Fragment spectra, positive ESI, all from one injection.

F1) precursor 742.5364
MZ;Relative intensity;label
184.069;5;
263.234;9;
266.254;5;
295.181;5;
337.277;5;
340.295;7;
363.156;5;C16H28O7P+
575.513;7;
597.491;6;
598.496;10;C35H69NO4P+
599.497;26;
600.502;17;
601.518;100;C39H69O4+
602.519;41;
603.531;31;
604.535;12;
605.549;19;C39H73O4+
739.848;6;
ID: phosphatidylethanolamine; PE 36:3; C41H76NO8P; [M+H]+. Sum composition; the individual chains are not resolved. Elutes at 8.7 min.

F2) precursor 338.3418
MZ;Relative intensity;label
196.163;6;
224.128;11;
228.043;6;
256.263;100;C16H34NO+ (C6H10 lost)
257.263;15;
273.208;4;
336.247;6;
338.337;9;
ID: C22H44NO+; most likely C22H43NO as [M+H]+. No structure assigned. (p = 0.92). Elutes at 8.9 min.
Ranked candidates for C22H43NO [M+H]+: N-cyclohexylhexadecanamide, CCCCCCCCCCCCCCCC(=O)NC1CCCCC1, p=0.34; none of these, p=0.66

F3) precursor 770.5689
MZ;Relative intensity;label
184.072;100;C5H15NO4P+
185.080;13;
187.079;4;
257.220;6;
307.173;4;
311.201;4;C21H27O2+
390.186;7;
575.505;15;C37H67O4+
605.547;6;
627.539;8;
628.534;5;
631.532;3;
631.609;5;
650.431;4;
654.420;4;
712.394;4;
767.547;3;
768.493;4;
ID: The ion is C43H81NO8P+. Likely class: Glycerophospholipids. (p = 0.95). Elutes at 9.4 min.

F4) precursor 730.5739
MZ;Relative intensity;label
184.076;8;C12H10NO+
191.135;7;
243.074;6;
306.276;15;
309.315;6;C21H41O+
361.217;6;
379.225;6;
388.241;8;
477.313;6;
555.340;7;
562.330;10;
575.496;7;
589.556;100;C39H73O3+
590.553;28;
591.561;15;
727.485;15;
728.500;25;
728.999;11;
ID: The ion is C41H81NO7P+. Likely class: Glycerophospholipids. (p = 0.99). Elutes at 9.4 min.

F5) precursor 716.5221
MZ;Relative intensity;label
239.238;6;C16H31O+
263.235;6;
306.277;6;
313.276;3;
337.273;3;
339.142;2;
552.196;3;
571.381;6;
573.480;2;
575.503;100;C37H67O4+
576.507;32;
577.512;15;
579.356;3;
593.366;3;
659.456;3;
713.466;3;
714.340;3;
714.466;3;
ID: Level 3: PE 34:2 | C39H74NO8P | [M+H]+. Elutes at 9.5 min.

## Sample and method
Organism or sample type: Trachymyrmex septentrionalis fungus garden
Mass spectrometer: maXis
Study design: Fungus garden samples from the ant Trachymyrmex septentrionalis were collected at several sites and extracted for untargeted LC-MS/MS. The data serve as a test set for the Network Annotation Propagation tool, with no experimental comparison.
Method: C18 reversed phase, ESI, maXis Q-TOF
Extract: dichloromethane/methanol
Material: fungus garden
Title: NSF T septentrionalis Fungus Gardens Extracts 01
